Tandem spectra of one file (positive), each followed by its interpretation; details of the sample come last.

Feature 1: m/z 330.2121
57.0342 60 C3H5O+
59.0499 9 C3H7O+
71.0756 4
74.0967 4
86.8963 4
87.0444 6 C4H7O2+
89.0602 65 C4H9O2+
93.0910 4
101.0600 100 C5H9O2+
133.0860 9 C6H13O3+
145.0857 45 C7H13O3+
207.1228 11
257.0680 8
313.1850 9
What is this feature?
Ion C13H32NO8+, likely [M+NH4]+ of C13H28O8; structure open. Class: Glycerolipids. Elutes at 114 s.
Ranked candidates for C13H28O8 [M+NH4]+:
  OCCOCCOCCOCC(O)COCCOCCO (in silico): 0.16
  OCCOCCOCCOCC(CO)OCCOCCO: 0.04
  pentaerythritol ethoxylate (3/4 EO/OH), OCCOCC(COCCO)(COCCO)COCCO: 0.03
  other: 0.77

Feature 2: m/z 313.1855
57.0342 88 C3H5O+
59.0498 16 C3H7O+
75.0448 1
83.0496 2
87.0447 8 C4H7O2+
89.0602 78 C4H9O2+
99.0442 2
101.0601 100 C5H9O2+
107.0702 5 C4H11O3+
119.0701 2
133.0860 6 C6H13O3+
145.0860 27 C7H13O3+
151.0973 1
163.0963 6 C7H15O4+
207.1225 3
219.2734 3
Identity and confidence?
Ion C13H29O8+, likely [M+H]+ of C13H28O8; structure open. Class: Glycerolipids. Elutes at 114 s.
Ranked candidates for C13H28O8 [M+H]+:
  OCCOCCOCCOCC(O)COCCOCCO (in silico): 0.13
  OCCOCCOCCOCC(CO)OCCOCCO: 0.08
  OCCOCCOCC(COCCO)OCCOCCO: 0.04
  pentaerythritol ethoxylate (3/4 EO/OH), OCCOCC(COCCO)(COCCO)COCCO: 0.03
  other: 0.72

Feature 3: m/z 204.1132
56.0502 100 C3H6N+
58.0658 3 C3H8N+
68.0500 1 C4H6N+
83.0609 18 C4H7N2+
85.0766 10 C4H9N2+
94.0656 14 C6H8N+
104.0500 3 C7H6N+
111.0557 4 C5H7N2O+ (C6H7N lost)
118.0655 2 C8H8N+ (C3H6N2O lost)
145.0762 2 C9H9N2+ (C2H5NO lost)
146.0601 6 C9H8NO+ (C2H6N2 lost)
158.0599 2 C10H8NO+ (CH6N2 lost)
159.0917 14 C10H11N2+ (CH3NO lost)
173.0709 3 C10H9N2O+ (CH5N lost)
187.0867 9 C11H11N2O+ (NH3 lost)
189.0901 3
204.1144 22 C11H14N3O+ (precursor)
What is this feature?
C11H13N3O, seen as [M+H]+. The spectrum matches 4-Aminoantipyrine, Cc1c(N)c(=O)n(-c2ccccc2)n1C (MSI level 2). Class: Azoles. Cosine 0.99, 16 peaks. Elutes at 88 s.

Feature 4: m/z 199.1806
53.0044 2
55.0547 2
72.0449 6 C3H6NO+
74.0971 100 C4H12N+
83.0858 8 C6H11+
100.0761 32 C5H10NO+ (C6H13N lost)
139.0867 2
142.0969 2
194.1769 2
199.1807 23 C11H23N2O+ (precursor)
Annotation?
Ion C11H23N2O+, likely [M+H]+ of C11H22N2O; structure open. Class: Organic carbonic acids and derivatives. Elutes at 58 s.
Ranked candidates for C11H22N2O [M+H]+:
  3-cyclohexyl-1,1-diethylurea, CCN(CC)C(=O)NC1CCCCC1: 0.20
  other: 0.80

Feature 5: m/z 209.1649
66.0609 3
69.0706 20 C5H9+
79.0545 4 C6H7+
89.0600 10
96.0812 100 C6H10N+
113.1077 28 C6H13N2+ (C6H8O lost)
133.0857 4
153.8354 2
185.9272 7
191.0464 5
203.9388 22
209.1650 44 C12H21N2O+ (precursor)
What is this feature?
Ion formula C12H21N2O+; adduct and structure open. Elutes at 111 s.

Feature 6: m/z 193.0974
55.0185 3 C3H3O+
60.9718 2
86.0606 27 C4H8NO+
91.0551 2 C7H7+
96.0448 23 C5H6NO+ (C5H7NO lost)
98.0604 7 C5H8NO+ (C5H5NO lost)
108.0451 15 C6H6NO+ (C4H7NO lost)
126.0380 2
126.0553 5 C6H8NO2+ (C4H5N lost)
162.0552 5 C9H8NO2+ (CH5N lost)
175.0152 5
193.0972 100 C10H13N2O2+ (precursor)
Best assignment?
Ion formula C10H13N2O2+; adduct and structure open. Elutes at 58 s.

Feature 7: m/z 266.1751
58.0170 2
74.0972 2
87.0445 6 C4H7O2+
107.0494 70 C7H7O+
114.0915 5 C6H12NO+
132.1019 42 C6H14NO2+
135.0805 100 C9H11O+
222.0329 4
234.1002 3
251.9579 2
266.1759 26 C15H24NO3+ (precursor)
Identity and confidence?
Ion formula C15H24NO3+; adduct and structure open. Elutes at 108 s.

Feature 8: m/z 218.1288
56.0502 100 C3H6N+
58.0658 4 C3H8N+
70.0659 4
97.0763 13 C5H9N2+
99.0921 4 C5H11N2+
107.0246 2
125.0709 3
159.0918 4
166.9458 21
184.9564 12
187.0865 2
194.9415 25
198.8945 2
212.9512 21
218.1311 4 C12H16N3O+ (precursor)
What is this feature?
C12H15N3O, seen as [M+H]+; assigned to Noramidopyrine, CNc1c(C)n(C)n(-c2ccccc2)c1=O. Class: Azoles. Elutes at 82 s.
Ranked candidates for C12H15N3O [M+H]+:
  Noramidopyrine, CNc1c(C)n(C)n(-c2ccccc2)c1=O: 0.90
  other: 0.10

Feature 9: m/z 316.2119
62.0608 12 C2H8NO+
74.0966 6 C4H12N+
81.0704 8 C6H9+
87.0444 14 C4H7O2+
102.0918 100 C5H12NO+
115.0385 7 C5H7O3+
123.1167 24 C9H15+
219.8460 15
316.2078 6
What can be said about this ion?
Ion C16H30NO5+, likely [M+H]+ of C16H29NO5; structure open. Class: Fatty Acyls. Elutes at 125 s.
Ranked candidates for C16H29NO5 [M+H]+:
  COC(=O)CCC(=O)OCCN1C(C)(C)CC(O)CC1(C)C: 0.10
  CC1(C)CC(OC(=O)CCCC(=O)O)CC(C)(C)N1CCO (in silico): 0.04
  COC(=O)CCC(=O)OC1CC(C)(C)N(CCO)C(C)(C)C1 (in silico): 0.04
  other: 0.82

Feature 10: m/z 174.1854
55.0187 1
55.9350 2
57.0707 5 C4H9+
58.0658 2 C3H8N+
62.0607 2 C2H8NO+
71.9298 1
75.0454 1
100.1124 8 C6H14N+ (C4H10O lost)
106.9357 1
114.1284 2 C7H16N+ (C3H8O lost)
118.0653 2
118.1230 15 C6H16NO+ (C4H8 lost)
123.9453 2
128.9505 2
129.9529 2
132.0810 10
145.0885 2
146.9612 2
147.9630 3
156.1745 3 C10H22N+ (H2O lost)
159.1048 2
174.1853 100 C10H24NO+ (precursor)
Best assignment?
Ion C10H24NO+, likely [M+H]+ of C10H23NO; structure open. Class: Organonitrogen compounds. Elutes at 53 s.
Ranked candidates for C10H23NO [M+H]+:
  2-(dibutylamino)ethanol, CCCCN(CCO)CCCC: 0.30
  2-[bis(2-methylpropyl)amino]ethanol, CC(C)CN(CCO)CC(C)C: 0.12
  other: 0.58

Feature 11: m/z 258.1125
108.0447 15 C6H6NO+
122.0603 4 C7H8NO+
126.0547 6 C6H8NO2+
137.0597 28 C8H9O2+
151.0612 3
243.0886 8 C14H13NO3+•
258.1120 100 C15H16NO3+ (precursor)
Annotation?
Ion C15H16NO3+, likely [M+H]+ of C15H15NO3; structure open. Elutes at 110 s.

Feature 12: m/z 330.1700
73.9964 4
74.0971 4
84.0740 3
171.1039 4
253.1088 6
294.1479 33
303.3315 5
312.1593 100 C19H22NO3+ (H2O lost)
330.1704 28 C19H24NO4+ (precursor)
What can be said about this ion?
Ion C19H24NO4+, likely [M+H]+ of C19H23NO4; structure open. Elutes at 104 s.
Ranked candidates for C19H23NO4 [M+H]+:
  Naloxol, C=CCN1CCC23c4c5ccc(O)c4OC2C(O)CCC3(O)C1C5: 0.24
  C=CCN1CC2Cc3ccc(O)c4c3C3(C1)C(O4)C(O)CCC23O: 0.06
  C=CCN1CCC23C4=C5CC(=O)C(O)=C4OC2CCCC3(O)C1C5: 0.04
  C=CCN1CCC23CC(=O)CCC2(O)C1Cc1ccc(O)c(O)c13: 0.04
  Oc1ccc2c3c1OC1C(O)CCC4(O)C(C2)N(C2CC2)CCC314: 0.03
  other: 0.59

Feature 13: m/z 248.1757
56.0501 3
70.0655 5 C4H8N+
99.0921 100 C5H11N2+
215.0798 3
217.0952 3
225.0420 2
230.1030 12
248.1761 19 C14H22N3O+ (precursor)
Best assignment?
Ion C14H22N3O+, likely [M+H]+ of C14H21N3O; structure open. Elutes at 100 s.
Ranked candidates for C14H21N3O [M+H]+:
  N-(2,6-dimethylphenyl)-2-piperazin-1-ylacetamide, Cc1cccc(C)c1NC(=O)CN1CCNCC1: 0.49
  other: 0.51

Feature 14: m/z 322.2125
70.0657 8 C4H8N+
80.0786 4
92.9294 4
98.0840 21
100.0761 5 C5H10NO+
143.1180 100 C7H15N2O+
173.1289 42 C8H17N2O2+
205.8117 4
246.2775 3
299.0611 6
322.2112 72 C17H28N3O3+ (precursor)
Annotation?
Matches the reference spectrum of O-Desarylranolazine. Formula C17H27N3O3, ion [M+H]+, structure Cc1cccc(C)c1NC(=O)CN1CCN(CC(O)CO)CC1. A positional isomer or stereoisomer could give the same spectrum. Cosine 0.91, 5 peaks. Elutes at 104 s.

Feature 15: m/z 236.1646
55.9350 4
91.0547 100 C7H7+
100.0754 3
101.0602 7 C5H9O2+
144.1022 21 C7H14NO2+ (C7H8 lost)
218.1188 4
236.1644 62 C14H22NO2+ (precursor)
Annotation?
Ion C14H22NO2+, likely [M]+ of C14H22NO2; structure open. Elutes at 108 s.
Ranked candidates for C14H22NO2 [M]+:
  C[N+](C)(CCCCC(=O)O)Cc1ccccc1 (in silico): 0.17
  other: 0.83

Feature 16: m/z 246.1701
54.9124 4
56.0503 5 C3H6N+
58.0655 3
62.9801 4
87.0446 21 C4H7O2+
114.1281 100 C7H16N+
146.0153 3
160.1333 72 C8H18NO2+ (C4H6O2 lost)
224.7731 3
246.1731 7 C12H24NO4+ (precursor)
What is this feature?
Ion formula C12H24NO4+; adduct and structure open. Class: Carboxylic acids and derivatives. Elutes at 130 s.

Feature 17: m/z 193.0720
55.0185 1
134.0352 1 C6H4N3O+ (C2H5NO lost)
152.0454 20 C6H6N3O2+ (C2H3N lost)
175.0151 1
175.0614 8 C8H7N4O+ (H2O lost)
180.0403 15
193.0719 100 C8H9N4O2+ (precursor)
Identity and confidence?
Ion formula C8H9N4O2+; adduct and structure open. Elutes at 116 s.

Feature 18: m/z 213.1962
57.0706 5 C4H9+
60.0452 27 C2H6NO+
72.0450 11 C3H6NO+
81.0703 19 C6H9+
88.0763 7 C4H10NO+
95.0857 12 C7H11+
109.1012 5 C8H13+
126.0454 4
135.0912 5
135.1167 8 C10H15+ (C2H10N2O lost)
137.1325 100 C10H17+ (C2H8N2O lost)
151.0729 12
154.1588 5 C10H20N+ (C2H5NO lost)
163.0726 7
177.1023 7
195.1135 7
196.1698 45 C12H22NO+ (NH3 lost)
197.9827 5
213.1958 95 C12H25N2O+ (precursor)
What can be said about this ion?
Ion formula C12H25N2O+; adduct and structure open. Elutes at 108 s.

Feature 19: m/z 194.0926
58.0658 7 C3H8N+
129.9957 10
135.0440 27 C8H7O2+ (CH5N3 lost)
149.0590 3
152.0820 32 C7H10N3O+ (C2H2O lost)
152.0951 4 C8H12N2O+•
163.0751 3
176.0825 13 C9H10N3O+ (H2O lost)
194.0920 100 C9H12N3O2+ (precursor)
Annotation?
Ion formula C9H12N3O2+; adduct and structure open. Elutes at 128 s.
Ranked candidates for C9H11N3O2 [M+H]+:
  CC(=O)Nc1cccc(NC(C)=O)n1: 0.18
  other: 0.82

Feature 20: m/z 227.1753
69.0705 8 C5H9+
73.0655 1
79.0548 4 C6H7+
96.0812 37 C6H10N+
97.0652 2 C6H9O+
113.1076 8 C6H13N2+
114.0915 27 C6H12NO+
115.0756 2 C6H11O2+
151.0727 4
165.0883 2
209.1648 21 C12H21N2O+ (H2O lost)
210.1490 1
227.1752 100 C12H23N2O2+ (precursor)
What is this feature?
Ion formula C12H23N2O2+; adduct and structure open. Elutes at 115 s.

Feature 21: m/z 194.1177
58.0658 17 C3H8N+
91.0547 100 C7H7+
95.0062 3
102.0554 9 C4H8NO2+ (C7H8 lost)
104.0969 3
124.0504 3
135.0442 45 C8H7O2+ (C3H9N lost)
149.0595 8 C9H9O2+ (C2H7N lost)
162.9111 3
170.9728 4
176.1073 5 C11H14NO+ (H2O lost)
194.1180 69 C11H16NO2+ (precursor)
What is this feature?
Ion formula C11H16NO2+; adduct and structure open. Elutes at 89 s.
Ranked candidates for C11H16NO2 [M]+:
  benzyl-(carboxymethyl)-dimethylazanium, C[N+](C)(CC(=O)O)Cc1ccccc1: 0.06
  (4-carboxyphenyl)methyl-trimethylazanium, C[N+](C)(C)Cc1ccc(C(=O)O)cc1: 0.04
  other: 0.90

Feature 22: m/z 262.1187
56.0501 22 C3H6N+
77.9567 5
83.0610 49 C4H7N2+
85.0765 8 C4H9N2+
110.0603 5 C6H8NO+
120.0448 63 C7H6NO+
175.0862 12 C10H11N2O+ (C3H5NO2 lost)
187.0499 6 C10H7N2O2+ (C3H9NO lost)
193.0091 5
203.0808 10 C11H11N2O2+ (C2H5NO lost)
220.1091 49 C11H14N3O2+ (C2H2O lost)
220.9308 14
244.1086 100 C13H14N3O2+ (H2O lost)
244.1340 9
262.1180 11 C13H16N3O3+ (precursor)
What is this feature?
Ion C13H16N3O3+, likely [M+H]+ of C13H15N3O3; structure open. Class: Azoles. Elutes at 121 s.
Ranked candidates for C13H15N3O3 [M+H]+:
  CC(=O)Nc1c(C)n(C)n(-c2cccc(O)c2)c1=O (in silico): 0.12
  CC(=O)Nc1c(C)n(C)n(-c2ccccc2O)c1=O (in silico): 0.05
  other: 0.83

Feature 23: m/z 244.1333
66.0564 3
74.0970 3
112.0757 3
155.0853 5 C12H11+ (C3H7NO2 lost)
168.0805 3
170.0965 100 C12H12N+ (C3H6O2 lost)
196.2079 3
216.1011 4
234.2859 3
244.1321 29 C15H18NO2+ (precursor)
Best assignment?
Ion formula C15H18NO2+; adduct and structure open. Elutes at 108 s.

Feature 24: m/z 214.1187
55.9350 4
59.0498 42 C3H7O+
84.9992 3
86.0607 3
95.9519 3
101.0601 100 C5H9O2+
137.0703 3
141.0004 5
154.0975 57 C7H12N3O+ (C2H4O2 lost)
156.1380 4
181.0417 4
182.0924 52 C8H12N3O2+ (CH4O lost)
214.1190 59 C9H16N3O3+ (precursor)
Annotation?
Ion C9H16N3O3+, likely [M+H]+ of C9H15N3O3; structure open. Elutes at 55 s.

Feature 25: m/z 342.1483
58.0658 14 C3H8N+
74.0969 12
84.0813 6 C5H10N+
98.0967 6 C6H12N+
112.1123 98 C7H14N+
130.9404 3
136.0616 5
214.0166 22 C8H8NO4S+
219.1666 12
342.1479 100 C15H24N3O4S+ (precursor)
Identity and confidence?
Neutral formula C15H23N3O4S ([M+H]+); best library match Sulpiride, SMILES CCN1CCCC1CNC(=O)c1cc(S(N)(=O)=O)ccc1OC. Class: Benzene and substituted derivatives. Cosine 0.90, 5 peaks. Elutes at 94 s.

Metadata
Source given for the study: environmental samples
Acquired on: Q Exactive HF
Preparation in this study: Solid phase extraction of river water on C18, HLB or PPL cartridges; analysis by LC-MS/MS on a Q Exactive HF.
Study design: Comparison of three solid phase extraction sorbents (C18, HLB, PPL) for extracting dissolved organic matter from river water for non-targeted LC-MS/MS. Two water types (RH2O and aH2O) were extracted with each sorbent, alongside blanks and a QC mix.
Extract: C18 solid phase extraction
Material: river water dissolved organic matter
Dataset: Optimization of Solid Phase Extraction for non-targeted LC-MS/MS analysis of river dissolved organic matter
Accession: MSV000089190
